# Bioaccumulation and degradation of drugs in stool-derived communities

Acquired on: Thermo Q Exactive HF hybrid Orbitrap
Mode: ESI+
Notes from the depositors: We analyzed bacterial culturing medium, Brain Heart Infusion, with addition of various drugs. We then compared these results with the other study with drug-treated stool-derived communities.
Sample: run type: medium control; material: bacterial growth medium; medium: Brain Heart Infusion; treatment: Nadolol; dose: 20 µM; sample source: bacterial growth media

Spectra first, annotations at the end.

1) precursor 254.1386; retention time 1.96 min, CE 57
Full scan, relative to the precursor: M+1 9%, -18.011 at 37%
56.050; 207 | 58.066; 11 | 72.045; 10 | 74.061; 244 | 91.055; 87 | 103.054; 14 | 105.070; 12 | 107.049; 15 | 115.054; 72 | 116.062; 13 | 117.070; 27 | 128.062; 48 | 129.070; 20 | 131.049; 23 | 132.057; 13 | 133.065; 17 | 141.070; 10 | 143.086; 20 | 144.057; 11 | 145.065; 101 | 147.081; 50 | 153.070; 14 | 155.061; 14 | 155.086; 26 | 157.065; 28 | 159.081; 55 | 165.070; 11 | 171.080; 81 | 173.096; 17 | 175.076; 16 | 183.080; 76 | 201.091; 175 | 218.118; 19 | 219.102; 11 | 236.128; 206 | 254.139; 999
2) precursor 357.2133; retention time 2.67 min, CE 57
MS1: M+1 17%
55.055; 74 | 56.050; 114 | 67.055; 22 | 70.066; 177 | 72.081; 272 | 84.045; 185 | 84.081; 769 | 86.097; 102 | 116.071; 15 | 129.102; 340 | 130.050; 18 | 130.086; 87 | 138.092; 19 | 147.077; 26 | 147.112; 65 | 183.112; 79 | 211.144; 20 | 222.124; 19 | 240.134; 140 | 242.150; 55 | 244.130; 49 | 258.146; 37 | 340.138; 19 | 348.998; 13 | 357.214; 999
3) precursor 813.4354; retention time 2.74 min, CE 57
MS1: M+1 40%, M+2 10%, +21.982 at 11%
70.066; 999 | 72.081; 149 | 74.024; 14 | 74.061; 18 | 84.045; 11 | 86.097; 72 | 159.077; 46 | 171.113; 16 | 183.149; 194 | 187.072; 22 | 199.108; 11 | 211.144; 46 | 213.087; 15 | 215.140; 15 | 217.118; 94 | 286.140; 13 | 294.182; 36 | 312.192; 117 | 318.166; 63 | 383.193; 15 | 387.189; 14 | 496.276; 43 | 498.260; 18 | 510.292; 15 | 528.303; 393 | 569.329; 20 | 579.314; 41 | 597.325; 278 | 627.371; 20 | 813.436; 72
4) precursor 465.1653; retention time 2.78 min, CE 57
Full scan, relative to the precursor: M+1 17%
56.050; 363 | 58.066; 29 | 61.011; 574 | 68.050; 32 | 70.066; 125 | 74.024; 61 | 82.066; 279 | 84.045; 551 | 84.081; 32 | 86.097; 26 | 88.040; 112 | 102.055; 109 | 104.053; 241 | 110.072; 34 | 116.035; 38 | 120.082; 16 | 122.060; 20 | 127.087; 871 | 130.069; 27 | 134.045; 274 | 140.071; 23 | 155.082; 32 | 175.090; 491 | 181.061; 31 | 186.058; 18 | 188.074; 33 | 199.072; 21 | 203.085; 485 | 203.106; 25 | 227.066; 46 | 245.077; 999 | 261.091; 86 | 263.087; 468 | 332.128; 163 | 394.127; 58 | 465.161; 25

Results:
1 (254.1386): Ion formula C13H20NO4+; adduct and structure open.
Peak assignments: 254.139 = C13H20NO4+ (precursor); 236.128 = C13H18NO3+ loss of H2O; 219.102 = C13H15O3+ loss of H2O + NH3; 218.118 = C13H16NO2+ loss of 2 H2O; 201.091 = C13H13O2+ loss of 2 H2O + NH3; 183.080 = C13H11O+ loss of H9NO3; 175.076 = C11H11O2+ loss of C2H9NO2; 173.096 = C12H13O+ loss of CH7NO3; 171.080 = C12H11O+ loss of CH9NO3; 165.070 = C13H9+ loss of H11NO4; 159.081 = C11H11O+ loss of C2H9NO3; 157.065 = C11H9O+ loss of C2H11NO3; 155.086 = C12H11+ loss of CH9NO4; 153.070 = C12H9+; 147.081 = C10H11O+; 145.065 = C10H9O+; 143.086 = C11H11+; 141.070 = C11H9+; 133.065 = C9H9O+; 131.049 = C9H7O+; 129.070 = C10H9+; 128.062 = C10H8+•; 117.070 = C9H9+; 115.054 = C9H7+; 107.049 = C7H7O+; 105.070 = C8H9+; 103.054 = C8H7+; 91.055 = C7H7+; 74.061 = C3H8NO+; 58.066 = C3H8N+; 56.050 = C3H6N+
2 (357.2133): Ion formula C16H29N4O5+; adduct and structure open.
Peak assignments: 357.214 = C16H29N4O5+ (precursor); 258.146 = C11H20N3O4+ loss of C5H9NO; 244.130 = C10H18N3O4+; 242.150 = C11H20N3O3+; 240.134 = C11H18N3O3+; 183.112 = C9H15N2O2+; 147.112 = C6H15N2O2+; 130.086 = C6H12NO2+; 129.102 = C6H13N2O+; 86.097 = C5H12N+; 84.081 = C5H10N+; 84.045 = C4H6NO+; 72.081 = C4H10N+; 70.066 = C4H8N+; 56.050 = C3H6N+; 55.055 = C4H7+
3 (813.4354): Ion C36H61N8O13+, likely [M+H]+ of C36H60N8O13; structure open. Class: Polypeptides.
Peak assignments: 813.436 = C36H61N8O13+ (precursor); 496.276 = C22H42NO11+; 318.166 = C13H24N3O6+; 312.192 = C15H26N3O4+; 217.118 = C9H17N2O4+; 211.144 = C11H19N2O2+; 183.149 = C10H19N2O+; 159.077 = C6H11N2O3+; 86.097 = C5H12N+; 72.081 = C4H10N+; 70.066 = C4H8N+
4 (465.1653): Ion C17H29N4O9S+, likely [M+H]+ of C17H28N4O9S; structure open. Class: Polypeptides.
Candidates for C17H28N4O9S [M+H]+, with the chance of each: CSCCC(NC(=O)C(C)N)C(=O)NC(CCC(=O)O)C(=O)NC(CC(=O)O)C(=O)O (in silico): 18%; none of these: 82%
Peak assignments: 465.161 = C17H29N4O9S+ (precursor); 332.128 = C13H22N3O5S+; 263.087 = C9H15N2O7+; 261.091 = C10H17N2O4S+; 245.077 = C9H13N2O6+; 227.066 = C9H11N2O5+; 203.085 = C8H15N2O2S+; 175.090 = C7H15N2OS+; 134.045 = C4H8NO4+; 127.087 = C6H11N2O+; 104.053 = C4H10NS+; 102.055 = C4H8NO2+; 88.040 = C3H6NO2+; 84.045 = C4H6NO+; 82.066 = C5H8N+; 74.024 = C2H4NO2+; 70.066 = C4H8N+; 61.011 = C2H5S+; 56.050 = C3H6N+
